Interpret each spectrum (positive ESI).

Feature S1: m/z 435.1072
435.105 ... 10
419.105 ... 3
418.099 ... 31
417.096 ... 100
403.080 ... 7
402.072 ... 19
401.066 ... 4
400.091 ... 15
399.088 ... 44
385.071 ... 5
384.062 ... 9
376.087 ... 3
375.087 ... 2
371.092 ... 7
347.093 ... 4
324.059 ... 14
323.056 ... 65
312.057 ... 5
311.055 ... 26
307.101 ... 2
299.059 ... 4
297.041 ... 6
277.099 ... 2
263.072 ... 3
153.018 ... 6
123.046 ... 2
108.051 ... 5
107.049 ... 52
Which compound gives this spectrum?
Composition C24H19O8+; not identified further. Retention time: 4.0 min.
Fragment ions: 107.049 = C7H7O+ | 153.018 = C7H5O4+ | 297.041 = C16H9O6+ | 311.055 = C17H11O6+ | 323.056 = C18H11O6+ | 371.092 = C23H15O5+ | 385.071 = C23H13O6+ | 399.088 = C24H15O6+ | 402.072 = C23H14O7+• | 403.080 = C23H15O7+ | 417.096 = C24H17O7+ | 435.105 = precursor

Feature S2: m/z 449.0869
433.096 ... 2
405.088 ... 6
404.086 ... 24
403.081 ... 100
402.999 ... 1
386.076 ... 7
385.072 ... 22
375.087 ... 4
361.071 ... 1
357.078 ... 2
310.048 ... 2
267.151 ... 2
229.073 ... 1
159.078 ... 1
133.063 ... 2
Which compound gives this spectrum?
C24H17O9+; most likely C24H16O9 as [M+H]+. No structure assigned. Retention time: 4.1 min.
Chance of each structure for C24H16O9 [M+H]+: CC(C(=O)O)c1c(O)cc2c(c1C(=O)O)C1(OC(=O)c3ccccc31)c1ccc(O)cc1O2 0.04 | 11-O-Demethyl-6-deoxypradinone I, Cc1cc2c(c(O)c1C(=O)O)-c1c(cc3c(c1O)C(=O)c1cc(O)cc(O)c1C3=O)CC2O 0.04 | CC(C(=O)O)c1ccc2c(c1C(=O)O)C(=O)OC21c2ccc(O)cc2Oc2cc(O)ccc21 0.04 | something else 0.88
Fragment ions: 385.072 = C23H13O6+ | 403.081 = C23H15O7+

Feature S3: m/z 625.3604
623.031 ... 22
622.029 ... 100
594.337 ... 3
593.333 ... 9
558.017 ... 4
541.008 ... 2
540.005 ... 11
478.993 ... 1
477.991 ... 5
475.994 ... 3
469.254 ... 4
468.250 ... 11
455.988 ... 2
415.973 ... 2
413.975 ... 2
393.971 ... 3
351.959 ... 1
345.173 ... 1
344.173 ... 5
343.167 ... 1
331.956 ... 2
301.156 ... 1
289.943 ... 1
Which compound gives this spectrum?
No confident match or formula. Retention time: 4.1 min.

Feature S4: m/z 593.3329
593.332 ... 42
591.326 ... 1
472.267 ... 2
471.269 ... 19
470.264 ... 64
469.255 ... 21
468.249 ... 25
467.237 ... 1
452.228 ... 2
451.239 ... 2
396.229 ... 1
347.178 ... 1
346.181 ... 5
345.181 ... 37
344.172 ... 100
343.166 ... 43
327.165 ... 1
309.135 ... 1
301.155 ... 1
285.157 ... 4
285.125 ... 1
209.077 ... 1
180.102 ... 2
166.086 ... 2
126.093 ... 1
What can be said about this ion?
C33H45N4O6+; most likely C33H44N4O6 as [M+H]+. No structure assigned. Retention time: 4.1 min.
Chance of each structure for C33H44N4O6 [M+H]+: Urobilinogen, CCC1=C(C)C(Cc2[nH]c(Cc3[nH]c(CC4NC(=O)C(C)=C4CC)c(C)c3CCC(=O)O)c(CCC(=O)O)c2C)NC1=O 0.49 | CCC1=C(C)C(Cc2[nH]c(Cc3[nH]c(CC4NC(=O)C(CC)=C4C)c(C)c3CCC(=O)O)c(CCC(=O)O)c2C)NC1=O 0.03 | CCC=C(C)C(Cc1[nH]c(C=C2N=C(CC3NC(=O)C(C)=C3CC)C(C)=C2CCC(=O)O)c(CCC(=O)O)c1C)NC=O 0.03 | something else 0.45
Fragment ions: 343.166 = C19H23N2O4+ | 344.172 = C19H24N2O4+• | 345.181 = C19H25N2O4+ | 346.181 = C23H24NO2+ | 468.249 = C26H34N3O5+ | 469.255 = C26H35N3O5+• | 470.264 = C26H36N3O5+

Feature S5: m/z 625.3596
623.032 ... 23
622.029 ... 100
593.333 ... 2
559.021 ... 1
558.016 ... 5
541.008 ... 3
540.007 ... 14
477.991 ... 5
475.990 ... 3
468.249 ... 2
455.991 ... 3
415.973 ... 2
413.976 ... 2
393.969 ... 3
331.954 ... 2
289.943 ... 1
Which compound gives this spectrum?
Not annotated. Retention time: 4.1 min.

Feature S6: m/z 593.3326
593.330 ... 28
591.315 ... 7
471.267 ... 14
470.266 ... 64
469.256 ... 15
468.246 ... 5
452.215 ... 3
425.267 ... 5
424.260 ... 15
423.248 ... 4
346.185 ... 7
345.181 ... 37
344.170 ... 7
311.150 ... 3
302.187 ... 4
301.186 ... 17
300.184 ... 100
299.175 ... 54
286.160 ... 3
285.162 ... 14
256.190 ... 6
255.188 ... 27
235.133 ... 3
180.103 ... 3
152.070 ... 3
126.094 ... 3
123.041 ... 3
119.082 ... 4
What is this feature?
C33H45N4O6+; most likely C33H44N4O6 as [M+H]+. No structure assigned. Retention time: 4.3 min.
Chance of each structure for C33H44N4O6 [M+H]+: Urobilinogen, CCC1=C(C)C(Cc2[nH]c(Cc3[nH]c(CC4NC(=O)C(C)=C4CC)c(C)c3CCC(=O)O)c(CCC(=O)O)c2C)NC1=O 0.49 | CCC=C(C)C(Cc1[nH]c(C=C2N=C(CC3NC(=O)C(C)=C3CC)C(C)=C2CCC(=O)O)c(CCC(=O)O)c1C)NC=O 0.04 | something else 0.47
Fragment ions: 299.175 = C18H23N2O2+ | 300.184 = C18H24N2O2+• | 345.181 = C19H25N2O4+ | 424.260 = C25H34N3O3+ | 469.256 = C28H37O6+ | 470.266 = C26H36N3O5+ | 593.330 = precursor

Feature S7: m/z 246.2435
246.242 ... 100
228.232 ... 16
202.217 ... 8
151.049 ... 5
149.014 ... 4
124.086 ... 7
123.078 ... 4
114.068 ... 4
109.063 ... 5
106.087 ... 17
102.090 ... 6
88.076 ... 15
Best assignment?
Composition C14H32NO2+; not identified further. Retention time: 4.5 min.
Fragment ions: 202.217 = C12H28NO+ | 228.232 = C14H30NO+ | 246.242 = precursor

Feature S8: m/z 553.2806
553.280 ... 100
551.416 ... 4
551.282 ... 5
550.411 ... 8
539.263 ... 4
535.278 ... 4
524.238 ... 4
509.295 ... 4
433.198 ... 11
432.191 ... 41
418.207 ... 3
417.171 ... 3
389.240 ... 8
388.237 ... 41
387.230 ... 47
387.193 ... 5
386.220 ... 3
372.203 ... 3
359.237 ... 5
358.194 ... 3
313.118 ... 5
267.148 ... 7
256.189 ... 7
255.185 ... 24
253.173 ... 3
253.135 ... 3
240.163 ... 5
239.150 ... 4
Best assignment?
No confident match or formula. Retention time: 5.0 min.

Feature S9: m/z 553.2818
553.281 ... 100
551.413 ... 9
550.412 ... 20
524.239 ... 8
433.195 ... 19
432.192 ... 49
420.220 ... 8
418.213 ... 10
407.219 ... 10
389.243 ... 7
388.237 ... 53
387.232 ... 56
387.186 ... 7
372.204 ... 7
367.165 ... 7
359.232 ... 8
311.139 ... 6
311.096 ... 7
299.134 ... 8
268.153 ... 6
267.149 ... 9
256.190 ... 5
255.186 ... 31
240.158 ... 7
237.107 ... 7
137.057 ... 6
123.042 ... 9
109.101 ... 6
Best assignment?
Unassigned. Retention time: 5.0 min.

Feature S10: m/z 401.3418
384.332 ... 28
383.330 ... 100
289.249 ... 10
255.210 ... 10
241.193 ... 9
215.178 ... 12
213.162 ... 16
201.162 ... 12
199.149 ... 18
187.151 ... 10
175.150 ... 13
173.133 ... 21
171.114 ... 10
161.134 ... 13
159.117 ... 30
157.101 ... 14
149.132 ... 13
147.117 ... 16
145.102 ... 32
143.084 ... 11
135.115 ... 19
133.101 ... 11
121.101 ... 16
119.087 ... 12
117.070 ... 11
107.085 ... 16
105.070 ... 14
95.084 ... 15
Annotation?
Composition C27H45O2+; not identified further. Retention time: 5.3 min.
Fragment ions: 105.070 = C8H9+ | 107.085 = C8H11+ | 117.070 = C9H9+ | 121.101 = C9H13+ | 133.101 = C10H13+ | 145.102 = C11H13+ | 147.117 = C11H15+ | 149.132 = C11H17+ | 157.101 = C12H13+ | 159.117 = C12H15+ | 173.133 = C13H17+ | 199.149 = C15H19+ | 255.210 = C19H27+ | 383.330 = C27H43O+

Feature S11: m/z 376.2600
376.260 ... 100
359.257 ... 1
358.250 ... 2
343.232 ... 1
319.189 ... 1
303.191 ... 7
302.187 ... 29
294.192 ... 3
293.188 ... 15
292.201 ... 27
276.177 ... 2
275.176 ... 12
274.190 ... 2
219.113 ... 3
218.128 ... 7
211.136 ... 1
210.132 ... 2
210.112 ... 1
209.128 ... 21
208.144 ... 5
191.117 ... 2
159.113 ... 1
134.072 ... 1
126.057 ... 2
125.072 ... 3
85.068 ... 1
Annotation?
Composition C21H34N3O3+; not identified further. Retention time: 5.4 min.
Fragment ions: 125.072 = C6H9N2O+ | 208.144 = C11H18N3O+ | 209.128 = C11H17N2O2+ | 210.112 = C11H16NO3+ | 218.128 = C12H16N3O+ | 219.113 = C12H15N2O2+ | 275.176 = C16H23N2O2+ | 292.201 = C16H26N3O2+ | 293.188 = C16H25N2O3+ | 302.187 = C17H24N3O2+ | 358.250 = C21H32N3O2+ | 376.260 = precursor

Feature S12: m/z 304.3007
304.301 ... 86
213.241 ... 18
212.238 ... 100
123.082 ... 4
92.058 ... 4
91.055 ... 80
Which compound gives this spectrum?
Benzododecinium, CCCCCCCCCCCC[N+](C)(C)Cc1ccccc1 or a close isomer (C21H38N, [M]+). Likely class: Benzene and substituted derivatives. Retention time: 6.2 min.
Chance of each structure for C21H38N [M]+: Benzododecinium, CCCCCCCCCCCC[N+](C)(C)Cc1ccccc1 0.96 | something else 0.04
Fragment ions: 91.055 = C7H7+ | 212.238 = C14H30N+ | 304.301 = precursor

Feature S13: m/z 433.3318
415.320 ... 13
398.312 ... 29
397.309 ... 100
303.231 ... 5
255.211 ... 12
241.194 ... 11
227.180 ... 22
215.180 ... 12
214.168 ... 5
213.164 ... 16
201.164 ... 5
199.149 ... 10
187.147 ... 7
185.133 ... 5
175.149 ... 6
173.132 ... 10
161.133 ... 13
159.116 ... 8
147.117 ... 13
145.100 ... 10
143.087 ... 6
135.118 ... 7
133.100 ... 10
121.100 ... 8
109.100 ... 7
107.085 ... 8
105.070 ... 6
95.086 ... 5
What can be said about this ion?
[M+H-H2O]+ of trihydroxycholestanoic acid (C27H46O5); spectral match. CC(CCCC(C)C1CCC2C3C(O)CC4CC(O)CCC4(C)C3CC(O)C12C)C(=O)O. Retention time: 6.4 min.
Fragment ions: 95.086 = C7H11+ | 105.070 = C8H9+ | 107.085 = C8H11+ | 121.100 = C9H13+ | 147.117 = C11H15+ | 159.116 = C12H15+ | 161.133 = C12H17+ | 173.132 = C13H17+ | 175.149 = C13H19+ | 185.133 = C14H17+ | 201.164 = C15H21+ | 213.164 = C16H21+ | 215.180 = C16H23+ | 227.180 = C17H23+ | 241.194 = C18H25+ | 255.211 = C19H27+ | 303.231 = C20H31O2+ | 397.309 = C27H41O2+ | 415.320 = C27H43O3+

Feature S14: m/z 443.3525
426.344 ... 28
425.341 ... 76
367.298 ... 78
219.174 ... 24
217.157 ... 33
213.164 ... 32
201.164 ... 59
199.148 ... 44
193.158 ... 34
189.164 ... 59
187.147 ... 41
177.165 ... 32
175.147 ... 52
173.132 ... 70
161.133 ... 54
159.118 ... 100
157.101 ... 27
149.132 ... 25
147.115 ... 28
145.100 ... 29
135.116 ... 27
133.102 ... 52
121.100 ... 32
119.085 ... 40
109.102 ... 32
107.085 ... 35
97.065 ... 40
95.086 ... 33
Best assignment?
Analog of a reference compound (C=C(C)C1CCC2(C(=O)O)CCC3(C)C(CCC4C5(C)CCC(=O)C(C)(C)C5C(O)CC43C)C12); mass difference -27.9949, -CO. 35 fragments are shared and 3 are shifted. Formula C29H46O3, [M+H]+. The formula is firmer than the structure. Retention time: 6.4 min.
Fragment ions: 95.086 = C7H11+ | 107.085 = C8H11+ | 109.102 = C8H13+ | 119.085 = C9H11+ | 133.102 = C10H13+ | 135.116 = C10H15+ | 149.132 = C11H17+ | 157.101 = C12H13+ | 159.118 = C12H15+ | 161.133 = C12H17+ | 173.132 = C13H17+ | 175.147 = C13H19+ | 187.147 = C14H19+ | 189.164 = C14H21+ | 199.148 = C15H19+ | 201.164 = C15H21+ | 213.164 = C16H21+ | 219.174 = C15H23O+ | 425.341 = C29H45O2+

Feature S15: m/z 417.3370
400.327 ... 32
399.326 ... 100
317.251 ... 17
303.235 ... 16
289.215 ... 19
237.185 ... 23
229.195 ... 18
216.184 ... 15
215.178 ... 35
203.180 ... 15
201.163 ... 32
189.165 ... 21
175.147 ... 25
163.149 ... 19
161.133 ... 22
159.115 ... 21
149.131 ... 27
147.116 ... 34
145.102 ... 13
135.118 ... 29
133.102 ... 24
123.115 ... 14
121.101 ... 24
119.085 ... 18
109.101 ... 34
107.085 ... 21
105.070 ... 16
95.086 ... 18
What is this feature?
Composition C27H45O3+; not identified further. Retention time: 6.7 min.
Fragment ions: 95.086 = C7H11+ | 105.070 = C8H9+ | 107.085 = C8H11+ | 109.101 = C8H13+ | 119.085 = C9H11+ | 121.101 = C9H13+ | 133.102 = C10H13+ | 145.102 = C11H13+ | 147.116 = C11H15+ | 161.133 = C12H17+ | 163.149 = C12H19+ | 201.163 = C15H21+ | 203.180 = C15H23+ | 229.195 = C17H25+ | 237.185 = C15H25O2+ | 399.326 = C27H43O2+

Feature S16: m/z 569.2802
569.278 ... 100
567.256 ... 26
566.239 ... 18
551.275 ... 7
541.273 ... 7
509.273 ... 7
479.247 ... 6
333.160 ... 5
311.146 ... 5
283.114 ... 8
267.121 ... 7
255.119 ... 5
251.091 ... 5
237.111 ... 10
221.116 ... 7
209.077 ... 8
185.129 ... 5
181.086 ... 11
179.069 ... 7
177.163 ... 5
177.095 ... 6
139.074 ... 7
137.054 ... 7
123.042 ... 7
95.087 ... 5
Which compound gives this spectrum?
Not annotated. Retention time: 6.9 min.

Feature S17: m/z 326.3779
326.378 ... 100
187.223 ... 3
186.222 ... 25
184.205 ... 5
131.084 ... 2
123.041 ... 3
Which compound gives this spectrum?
Composition C22H48N+; not identified further. Retention time: 7.2 min.
Fragment ions: 186.222 = C12H28N+ | 326.378 = precursor

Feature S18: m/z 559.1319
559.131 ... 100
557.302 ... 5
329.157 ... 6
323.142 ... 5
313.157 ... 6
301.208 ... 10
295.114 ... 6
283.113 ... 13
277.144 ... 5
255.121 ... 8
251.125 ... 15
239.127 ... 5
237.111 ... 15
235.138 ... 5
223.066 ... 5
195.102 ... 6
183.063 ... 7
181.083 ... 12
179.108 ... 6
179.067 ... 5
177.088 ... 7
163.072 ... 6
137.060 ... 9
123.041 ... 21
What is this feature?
Not annotated. Retention time: 8.1 min.

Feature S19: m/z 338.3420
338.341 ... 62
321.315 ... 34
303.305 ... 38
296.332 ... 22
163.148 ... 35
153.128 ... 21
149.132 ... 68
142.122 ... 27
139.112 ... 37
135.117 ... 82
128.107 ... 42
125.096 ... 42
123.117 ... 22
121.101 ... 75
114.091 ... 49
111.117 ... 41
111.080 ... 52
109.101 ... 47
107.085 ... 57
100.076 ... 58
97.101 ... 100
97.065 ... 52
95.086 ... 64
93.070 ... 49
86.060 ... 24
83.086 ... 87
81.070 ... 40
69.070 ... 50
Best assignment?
Composition C22H44NO+; not identified further. Retention time: 9.0 min.
Fragment ions: 69.070 = C5H9+ | 81.070 = C6H9+ | 83.086 = C6H11+ | 86.060 = C4H8NO+ | 93.070 = C7H9+ | 95.086 = C7H11+ | 97.065 = C6H9O+ | 97.101 = C7H13+ | 100.076 = C5H10NO+ | 107.085 = C8H11+ | 109.101 = C8H13+ | 111.080 = C7H11O+ | 111.117 = C8H15+ | 114.091 = C6H12NO+ | 121.101 = C9H13+ | 123.117 = C9H15+ | 125.096 = C8H13O+ | 128.107 = C7H14NO+ | 135.117 = C10H15+ | 139.112 = C9H15O+ | 142.122 = C8H16NO+ | 149.132 = C11H17+ | 153.128 = C10H17O+ | 163.148 = C12H19+ | 296.332 = C20H42N+ | 303.305 = C22H39+ | 321.315 = C22H41O+ | 338.341 = precursor

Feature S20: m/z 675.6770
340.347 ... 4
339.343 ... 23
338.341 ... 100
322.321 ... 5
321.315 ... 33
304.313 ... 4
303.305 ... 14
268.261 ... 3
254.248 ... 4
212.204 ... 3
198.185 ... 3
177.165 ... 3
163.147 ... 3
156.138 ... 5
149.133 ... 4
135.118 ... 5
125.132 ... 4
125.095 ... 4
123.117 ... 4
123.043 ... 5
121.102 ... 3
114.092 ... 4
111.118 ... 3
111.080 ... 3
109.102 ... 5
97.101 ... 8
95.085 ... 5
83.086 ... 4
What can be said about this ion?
Composition C44H87N2O2+; not identified further. Retention time: 9.0 min.
Fragment ions: 95.085 = C7H11+ | 97.101 = C7H13+ | 109.102 = C8H13+ | 114.092 = C6H12NO+ | 135.118 = C10H15+ | 149.133 = C11H17+ | 156.138 = C9H18NO+ | 303.305 = C22H39+ | 321.315 = C22H41O+ | 338.341 = C22H44NO+

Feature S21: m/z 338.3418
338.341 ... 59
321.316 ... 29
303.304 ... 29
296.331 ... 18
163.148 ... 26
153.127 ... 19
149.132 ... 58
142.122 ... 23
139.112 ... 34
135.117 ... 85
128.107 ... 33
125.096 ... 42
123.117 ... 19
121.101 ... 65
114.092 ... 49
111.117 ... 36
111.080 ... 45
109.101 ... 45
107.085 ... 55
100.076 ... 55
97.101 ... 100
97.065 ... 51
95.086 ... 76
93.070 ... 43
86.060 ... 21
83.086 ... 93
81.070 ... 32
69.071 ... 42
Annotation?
Composition C22H44NO+; not identified further. Retention time: 9.0 min.
Fragment ions: 69.071 = C5H9+ | 81.070 = C6H9+ | 83.086 = C6H11+ | 86.060 = C4H8NO+ | 93.070 = C7H9+ | 95.086 = C7H11+ | 97.065 = C6H9O+ | 97.101 = C7H13+ | 100.076 = C5H10NO+ | 107.085 = C8H11+ | 109.101 = C8H13+ | 111.080 = C7H11O+ | 111.117 = C8H15+ | 114.092 = C6H12NO+ | 121.101 = C9H13+ | 123.117 = C9H15+ | 125.096 = C8H13O+ | 128.107 = C7H14NO+ | 135.117 = C10H15+ | 139.112 = C9H15O+ | 142.122 = C8H16NO+ | 149.132 = C11H17+ | 153.127 = C10H17O+ | 163.148 = C12H19+ | 296.331 = C20H42N+ | 303.304 = C22H39+ | 321.316 = C22H41O+ | 338.341 = precursor

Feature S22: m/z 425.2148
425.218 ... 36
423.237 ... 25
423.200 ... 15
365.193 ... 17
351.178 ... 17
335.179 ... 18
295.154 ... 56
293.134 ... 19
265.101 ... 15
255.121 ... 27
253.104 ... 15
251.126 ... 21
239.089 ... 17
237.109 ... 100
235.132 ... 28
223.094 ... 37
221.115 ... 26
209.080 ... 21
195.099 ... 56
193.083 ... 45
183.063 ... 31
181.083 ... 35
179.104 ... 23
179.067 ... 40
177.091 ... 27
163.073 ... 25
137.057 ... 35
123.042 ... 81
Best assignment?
C20H34NaO8+; most likely C20H34O8 as [M+Na]+. No structure assigned. Retention time: 10.6 min.
Fragment ions: 163.073 = C8H12NaO2+ | 177.091 = C11H13O2+ | 179.067 = C8H12NaO3+ | 179.104 = C9H16NaO2+ | 181.083 = C8H14NaO3+ | 183.063 = C7H12NaO4+ | 193.083 = C9H14NaO3+ | 195.099 = C9H16NaO3+ | 209.080 = C9H14NaO4+ | 221.115 = C11H18NaO3+ | 223.094 = C10H16NaO4+ | 235.132 = C14H19O3+ | 237.109 = C11H18NaO4+ | 239.089 = C10H16NaO5+ | 251.126 = C12H20NaO4+ | 253.104 = C11H18NaO5+ | 255.121 = C11H20NaO5+ | 295.154 = C16H23O5+ | 351.178 = C17H28NaO6+ | 365.193 = C18H30NaO6+ | 425.218 = precursor

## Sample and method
Species: Ceratotherium simum simum
Mass spectrometer: maXis
Study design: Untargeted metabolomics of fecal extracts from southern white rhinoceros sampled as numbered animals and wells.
Extract: methanol
Material: feces
Method: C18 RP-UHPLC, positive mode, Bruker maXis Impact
Data set: SD Zoo - TheWilds - Maxis
